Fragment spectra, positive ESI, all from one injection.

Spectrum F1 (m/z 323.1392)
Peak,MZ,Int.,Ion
1,107.0494,11,C7H7O+
2,122.0601,5,C7H8NO+
3,130.0652,6,C9H8N+
4,134.0603,5,C8H8NO+
5,136.0759,6,C8H10NO+
6,144.0809,54,C10H10N+
7,146.0601,6,C9H8NO+
8,156.0809,21,C11H10N+
9,160.0761,6,C10H10NO+
10,167.0730,20,C12H9N+•
11,180.0655,18,C9H10NO3+
12,188.0710,8,C11H10NO2+
13,202.0861,20,C12H12NO2+
14,246.0915,19,C17H12NO+
15,247.0984,5,
16,250.1234,6,C17H16NO+
17,260.1070,100,C18H14NO+
18,262.1226,5,C18H16NO+
19,269.0604,5,
20,288.1018,6,C19H14NO2+
21,306.1126,35,C19H16NO3+
22,323.1409,6,precursor
ID: Ion C19H19N2O3+, likely [M+H]+ of C19H18N2O3; structure open. Observed at 125 s.

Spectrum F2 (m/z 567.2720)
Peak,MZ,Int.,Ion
1,67.9851,2,
2,74.0970,3,
3,91.1212,3,
4,130.0654,100,C9H8N+
5,132.0805,6,C9H10N+
6,170.0599,8,C11H8NO+
7,191.8427,3,
8,217.2302,4,
9,217.2558,18,
10,268.1935,3,
11,284.1393,42,C16H18N3O2+
12,285.9260,2,
13,303.3181,4,
ID: The ion is C32H35N6O4+. Observed at 125 s.
Chance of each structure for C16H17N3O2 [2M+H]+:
- cyclo(L-Trp-L-Pro), O=C1NC(Cc2c[nH]c3ccccc23)C(=O)N2CCCC12: 0.30
- other: 0.70

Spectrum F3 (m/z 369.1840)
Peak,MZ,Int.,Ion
1,60.0815,8,C3H10N+
2,61.0114,23,C2H5S+
3,74.0970,16,C4H12N+
4,75.0270,8,C3H7S+
5,91.0215,12,C3H7OS+
6,91.0546,11,C7H7+
7,97.0290,8,C5H5O2+
8,120.0811,100,C8H10N+
9,127.0214,17,C6H7OS+
10,132.0810,15,C9H10N+
11,145.0321,12,C6H9O2S+
12,162.0914,43,C10H12NO+
13,163.0425,23,C6H11O3S+
14,198.0915,24,C13H12NO+
15,207.1491,28,C12H19N2O+
16,216.1022,8,C13H14NO2+
17,246.0950,16,
18,249.1591,11,
19,264.1059,10,C14H18NO2S+
20,282.1161,43,C14H20NO3S+
21,285.1596,26,C17H21N2O2+
22,341.0990,7,
ID: Ion C18H29N2O4S+, likely [M+H]+ of C18H28N2O4S; structure open. Observed at 125 s.

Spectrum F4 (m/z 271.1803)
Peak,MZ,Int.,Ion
1,56.0502,4,
2,70.0658,8,C4H8N+
3,72.0814,5,C4H10N+
4,91.0547,5,C7H7+
5,141.0697,5,C11H9+
6,144.0443,12,C9H6NO+
7,156.0809,3,
8,179.1179,4,
9,180.1260,40,C10H16N2O+•
10,184.1123,100,C13H14N+
11,186.0915,6,C12H12NO+
12,186.1282,4,C13H16N+
13,212.0857,3,
14,212.1069,28,C14H14NO+
15,216.1393,4,
16,228.1385,69,C15H18NO+
17,230.0304,4,
18,242.1543,4,C16H20NO+
19,248.0406,3,
20,253.0971,7,
21,254.1553,6,C17H20NO+
22,271.1806,42,precursor
ID: Best ion formula, uncertain: C17H23N2O+. Observed at 127 s.

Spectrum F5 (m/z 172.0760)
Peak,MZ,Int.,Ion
1,72.0449,3,
2,89.0713,4,
3,90.9034,4,
4,116.0497,2,
5,117.0704,7,C9H9+
6,128.0620,3,
7,129.0701,15,C10H9+
8,131.9295,3,
9,143.0730,3,
10,144.0809,100,C10H10N+
11,148.9770,3,
12,149.9407,10,
13,154.0654,9,C11H8N+
14,155.0613,3,
15,172.0756,89,precursor
ID: The ion is C11H10NO+. Observed at 128 s.

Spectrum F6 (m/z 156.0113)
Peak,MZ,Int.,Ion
1,55.0186,2,
2,65.0393,34,C5H5+
3,68.0501,21,C4H6N+
4,69.0705,8,
5,72.9379,3,
6,79.0185,4,
7,80.0502,5,C5H6N+
8,86.0970,24,
9,92.0500,86,C6H6N+
10,96.0450,4,C5H6NO+
11,100.1127,6,
12,108.0448,100,C6H6NO+
13,110.0605,32,
14,120.0561,3,
15,129.0701,2,
16,156.0117,5,precursor
ID: The ion is C6H6NO2S+. Class: Benzene and substituted derivatives. Possibly formed in the source. Observed at 127 s.

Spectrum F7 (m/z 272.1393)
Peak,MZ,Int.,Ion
1,185.0711,31,C11H9N2O+
2,185.1077,2,
3,203.0817,12,C11H11N2O2+
4,227.1180,100,C14H15N2O+
5,231.0764,4,
6,255.1128,50,C15H15N2O2+
7,272.1399,15,precursor
ID: Best ion formula, uncertain: C15H18N3O2+. Observed at 122 s.
Chance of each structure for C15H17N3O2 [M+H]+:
- O=C(Cc1c[nH]c2ccccc12)NC(=O)C1CCCN1 (in silico): 0.19
- other: 0.81

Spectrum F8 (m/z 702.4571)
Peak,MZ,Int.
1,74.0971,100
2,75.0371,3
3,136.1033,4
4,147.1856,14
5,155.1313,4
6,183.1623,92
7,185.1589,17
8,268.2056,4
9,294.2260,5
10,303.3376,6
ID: Unknown. Observed at 129 s.

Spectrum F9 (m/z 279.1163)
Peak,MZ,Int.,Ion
1,84.0449,6,C4H6NO+
2,91.0547,14,C7H7+
3,120.0811,5,C8H10N+
4,130.0654,5,C9H8N+
5,131.0494,2,
6,147.0916,2,
7,158.0965,2,
8,175.0867,16,C10H11N2O+
9,186.0914,8,C12H12NO+
10,203.1178,18,C12H15N2O+
11,231.1128,100,C13H15N2O2+
ID: Ion C14H19N2O2S+, likely [M+H]+ of C14H18N2O2S; structure open. Observed at 132 s.
Chance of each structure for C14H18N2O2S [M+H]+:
- 3-benzyl-6-(2-methylsulfanylethyl)piperazine-2,5-dione, CSCCC1NC(=O)C(Cc2ccccc2)NC1=O (in silico): 0.21
- other: 0.79

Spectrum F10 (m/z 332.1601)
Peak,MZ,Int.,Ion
1,70.0658,2,
2,74.0970,3,
3,86.0969,7,C5H12N+
4,132.0446,22,C8H6NO+
5,141.1018,3,
6,145.0761,11,C9H9N2+
7,146.0602,100,C9H8NO+
8,153.1026,3,
9,158.0603,5,C10H8NO+
10,173.0712,16,C10H9N2O+
11,201.0659,4,
12,240.1496,3,
13,241.1339,7,C15H17N2O+
14,243.1121,2,
15,246.1236,2,
16,268.1439,6,
17,269.1295,9,C16H17N2O2+
18,286.1548,10,C16H20N3O2+
19,296.1402,2,
20,314.1513,11,C17H20N3O3+
ID: Ion C17H22N3O4+, likely [M+H]+ of C17H21N3O4; structure open. Observed at 127 s.
Chance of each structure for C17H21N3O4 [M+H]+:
- CC(C)CC1NC(=O)C2CC3(O)c4ccccc4NC3ON2C1=O (in silico): 0.06
- CC(C)CC1NC(=O)C2(O)CC3(O)c4ccccc4NC3N2C1=O (in silico): 0.05
- other: 0.89

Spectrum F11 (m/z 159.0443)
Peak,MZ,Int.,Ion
1,55.9351,21,
2,61.0404,10,
3,72.9376,4,
4,76.9285,3,
5,81.0703,5,
6,88.9691,2,
7,90.9481,3,
8,91.0547,3,
9,103.0547,70,C8H7+
10,116.1077,6,
11,117.0700,3,
12,117.9597,2,
13,118.0656,9,
14,125.0026,4,
15,125.9613,3,
16,128.9510,13,
17,131.0493,100,C9H7O+
18,131.0858,7,
19,135.9453,6,
20,146.9611,12,
21,153.9558,7,
22,159.0441,51,precursor
ID: The ion is C10H7O2+. Observed at 134 s.
Chance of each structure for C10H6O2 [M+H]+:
- 1,2-Naphthoquinone, O=C1C=Cc2ccccc2C1=O: 0.21
- 1,4-Naphthoquinone, O=C1C=CC(=O)c2ccccc21: 0.07
- 3-methylideneindene-1,2-dione, C=C1C(=O)C(=O)c2ccccc21: 0.05
- other: 0.67

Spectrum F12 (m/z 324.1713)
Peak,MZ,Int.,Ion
1,70.0656,9,
2,74.0969,12,
3,84.0811,4,
4,86.0967,6,
5,121.0651,48,
6,130.0654,32,C9H8N+
7,132.0811,41,C9H10N+
8,136.0758,8,C8H10NO+
9,144.0810,100,C10H10N+
10,159.0919,69,C10H11N2+
11,164.0702,10,C9H10NO2+
12,165.1024,5,
13,170.0600,39,C11H8NO+
14,178.0858,3,
15,193.0964,10,
16,209.1286,7,C11H17N2O2+
17,236.1407,4,
18,278.1875,3,
19,303.3198,5,
20,306.1249,4,
21,307.1438,25,C19H19N2O2+
22,324.1753,3,
ID: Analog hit: Trp-Phe | NC(Cc1c[nH]c2ccccc12)C(=O)NC(Cc1ccccc1)C(=O)O | [M+H]+ | delta -27.9949 | -CO. Likely C19H21N3O2, observed as [M+H]+. The formula is firmer than the structure. Observed at 121 s.

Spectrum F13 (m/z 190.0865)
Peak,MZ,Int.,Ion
1,91.0548,4,
2,105.0340,15,C7H5O+
3,107.0494,5,C7H7O+
4,112.0398,5,C5H6NO2+
5,115.0545,2,
6,117.0702,36,C9H9+
7,120.0806,4,C8H10N+
8,130.0654,28,C9H8N+
9,131.0689,5,
10,138.9856,2,
11,144.0807,4,
12,145.0652,14,C10H9O+
13,147.0802,3,
14,159.0552,4,
15,166.9809,3,
16,167.0554,4,
17,172.0394,8,
18,172.0757,5,C11H10NO+
19,173.0599,100,C11H9O2+
20,190.0861,57,precursor
ID: The ion is C11H12NO2+. Observed at 123 s.

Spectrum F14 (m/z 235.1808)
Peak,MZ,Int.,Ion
1,57.0705,5,C4H9+
2,69.0705,8,C5H9+
3,72.0813,2,
4,86.0970,100,C5H12N+
5,105.0703,21,C8H9+
6,110.0714,3,
7,120.0808,3,
8,122.0966,26,C8H12N+
9,179.1061,4,
10,207.1125,3,
ID: Ion C14H23N2O+, likely [M+H]+ of C14H22N2O; structure open. Observed at 134 s.

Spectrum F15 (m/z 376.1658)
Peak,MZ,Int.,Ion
1,70.0659,17,C4H8N+
2,74.0970,30,C4H12N+
3,84.0812,12,C5H10N+
4,85.0765,16,C4H9N2+
5,86.0968,6,C5H12N+
6,97.9365,6,
7,121.0660,6,C8H9O+
8,137.0712,35,C7H9N2O+
9,164.1063,6,
10,209.1292,17,
11,231.1136,67,C13H15N2O2+
12,263.0815,22,C16H11N2O2+
13,319.0957,11,C18H13N3O3+•
14,353.0069,8,
15,376.1644,100,precursor
ID: Level 4: C22H21N3O3 | [M+H]+. Observed at 130 s.

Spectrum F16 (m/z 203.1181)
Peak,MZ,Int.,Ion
1,56.9654,1,
2,80.0084,1,
3,82.0657,4,C5H8N+
4,91.0548,1,C7H7+
5,94.0292,10,C5H4NO+
6,110.0604,22,C6H8NO+
7,113.9876,1,
8,130.0656,5,C9H8N+
9,144.0448,4,C9H6NO+
10,158.0603,2,C10H8NO+
11,158.0967,2,C11H12N+
12,160.0637,2,C9H8N2O+•
13,161.0709,7,C9H9N2O+
14,162.0557,1,
15,168.0373,4,
16,174.1157,1,
17,175.0498,3,
18,175.0869,2,C10H11N2O+
19,176.1174,1,
20,185.1077,12,C12H13N2+
21,186.0567,1,
22,203.1175,100,precursor
ID: The ion is C12H15N2O+. Observed at 133 s.

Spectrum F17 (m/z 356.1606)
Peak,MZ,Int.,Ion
1,70.0658,5,C4H8N+
2,74.0971,5,C4H12N+
3,86.0971,7,C5H12N+
4,107.0494,24,C7H7O+
5,121.0397,10,C6H5N2O+
6,147.0442,4,C9H7O2+
7,199.0866,82,C12H11N2O+
8,203.1055,3,
9,204.1129,16,C11H14N3O+
10,213.1021,8,C13H13N2O+
11,219.0383,5,
12,227.0927,11,
13,231.1004,5,
14,232.1082,43,C12H14N3O2+
15,241.0967,8,C14H13N2O2+
16,250.1185,13,C12H16N3O3+
17,282.1599,25,C17H20N3O+
18,305.1347,3,
19,310.1551,31,C18H20N3O2+
20,338.1499,100,C19H20N3O3+
21,346.0956,3,
22,356.1600,17,precursor
ID: Ion C19H22N3O4+, likely [M+H]+ of C19H21N3O4; structure open. Observed at 134 s.

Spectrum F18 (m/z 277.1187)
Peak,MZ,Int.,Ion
1,86.0606,38,C4H8NO+
2,91.0546,3,
3,114.1276,3,
4,120.0810,14,C8H10N+
5,121.0648,3,
6,130.0496,2,
7,130.0654,8,C9H8N+
8,131.0492,8,C9H7O+
9,136.0754,3,
10,146.0602,100,C9H8NO+
11,163.0503,4,
12,174.0549,2,
13,175.0868,6,C10H11N2O+
14,203.1180,15,C12H15N2O+
15,213.1025,18,C13H13N2O+
16,231.1129,52,C13H15N2O2+
17,241.0972,51,C14H13N2O2+
18,259.1079,21,C14H15N2O3+
ID: Ion C14H17N2O4+, likely [M+H]+ of C14H16N2O4; structure open. Observed at 123 s.
Chance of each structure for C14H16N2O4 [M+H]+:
- O=C(O)CCCN1C(=O)NC(Cc2ccccc2)C1=O (in silico): 0.12
- other: 0.88

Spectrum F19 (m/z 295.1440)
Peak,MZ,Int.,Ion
1,93.0703,4,
2,107.0495,9,C7H7O+
3,118.0656,5,C8H8N+
4,121.0651,100,C8H9O+
5,122.0603,28,C7H8NO+
6,130.0653,5,C9H8N+
7,133.0651,3,
8,136.0757,8,C8H10NO+
9,146.0604,12,C9H8NO+
10,150.0914,46,C9H12NO+
11,157.0759,6,C10H9N2+
12,158.0601,3,
13,171.0918,7,C11H11N2+
14,175.0864,7,C10H11N2O+
15,185.1074,2,
16,219.0384,3,
17,249.1232,2,
18,277.1334,10,C18H17N2O+
19,278.0808,3,
ID: Ion C18H19N2O2+, likely [M+H]+ of C18H18N2O2; structure open. Observed at 125 s.
Chance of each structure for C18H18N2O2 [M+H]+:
- O=C(CNCCc1ccc(O)cc1)c1c[nH]c2ccccc12 (in silico): 0.22
- other: 0.78

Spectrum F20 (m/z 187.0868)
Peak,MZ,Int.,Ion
1,88.0220,1,
2,104.0500,1,
3,118.0655,1,C8H8N+
4,120.0447,3,C7H6NO+
5,132.0809,1,
6,142.0652,3,C10H8N+
7,144.0808,1,
8,145.0760,1,
9,146.0600,1,
10,156.0114,1,
11,159.0920,3,C10H11N2+
12,160.1125,3,
13,169.0761,23,C11H9N2+
14,170.0602,3,C11H8NO+
15,170.0962,1,
16,173.0236,1,
17,187.0866,100,precursor
ID: Ion C11H11N2O+, likely [M+H]+ of C11H10N2O; structure open. Observed at 131 s.

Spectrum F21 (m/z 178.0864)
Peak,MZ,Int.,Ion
1,88.0223,7,
2,117.0576,21,C8H7N+•
3,132.0809,100,C9H10N+
4,160.0758,24,C10H10NO+
5,178.0864,29,precursor
ID: The ion is C10H12NO2+. Observed at 133 s.

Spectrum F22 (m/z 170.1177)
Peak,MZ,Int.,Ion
1,55.0550,9,C4H7+
2,67.0549,11,C5H7+
3,69.0341,8,C4H5O+
4,69.0706,22,C5H9+
5,79.0549,10,C6H7+
6,81.0705,16,C6H9+
7,82.0296,6,C4H4NO+
8,93.0704,6,C7H9+
9,96.0450,12,C5H6NO+
10,97.0289,100,C5H5O2+
11,97.1015,10,C7H13+
12,107.0860,60,C8H11+
13,109.0654,7,C7H9O+
14,109.1014,6,C8H13+
15,111.0445,9,C6H7O2+
16,124.1123,13,C8H14N+
17,125.0965,13,C8H13O+
18,128.1073,7,C7H14NO+
19,135.0806,9,C9H11O+
20,152.1070,10,C9H14NO+
21,153.0912,59,C9H13O2+
22,170.1175,57,precursor
ID: Ion C9H16NO2+, likely [M+H]+ of C9H15NO2; structure open. Observed at 129 s.

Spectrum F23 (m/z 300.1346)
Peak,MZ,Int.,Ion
1,61.0292,4,C2H5O2+
2,70.0657,2,
3,74.0968,3,C4H12N+
4,116.0707,3,C5H10NO2+
5,142.0648,2,
6,185.1068,3,
7,208.0861,4,
8,209.0938,9,
9,210.1027,13,C13H12N3+
10,222.1028,51,C14H12N3+
11,234.1027,9,C15H12N3+
12,235.1106,3,
13,236.1184,40,C15H14N3+
14,238.0971,7,C14H12N3O+
15,246.1027,7,C16H12N3+
16,252.1137,12,C15H14N3O+
17,259.1064,2,
18,264.0810,2,
19,264.1133,76,C16H14N3O+
20,264.1465,2,
21,282.1239,51,C16H16N3O2+
22,300.1357,100,precursor
ID: Ion C16H18N3O3+, likely [M+H]+ of C16H17N3O3; structure open. Observed at 122 s.

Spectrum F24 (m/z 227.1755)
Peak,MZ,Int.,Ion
1,69.0705,6,C5H9+
2,70.0658,2,
3,72.0451,2,
4,86.0606,21,C4H8NO+
5,86.0970,100,C5H12N+
6,98.0969,3,
7,100.1126,3,
8,114.0554,5,C5H8NO2+
9,114.0917,19,C6H12NO+
10,115.0872,2,
11,154.1591,14,C10H20N+
12,158.0798,4,
13,181.1337,3,
14,182.1541,14,C11H20NO+
15,199.0871,3,
16,199.1806,7,C11H23N2O+
17,227.1767,21,precursor
ID: The ion is C12H23N2O2+. Observed at 128 s.

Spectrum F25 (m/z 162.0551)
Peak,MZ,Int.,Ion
1,91.0547,6,C7H7+
2,116.0498,9,C8H6N+
3,118.0653,100,C8H8N+
4,134.0602,3,C8H8NO+
5,144.0445,18,C9H6NO+
6,162.0550,51,precursor
ID: [M+H]+ of Indole-3-carboxylic acid (C9H7NO2); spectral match. O=C(O)c1c[nH]c2ccccc12. Observed at 127 s.

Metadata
Organism: Bacillus subtilis
Treatment: sulfadimethoxine
Title: ChemProp2-Xenobiotic Metabolism
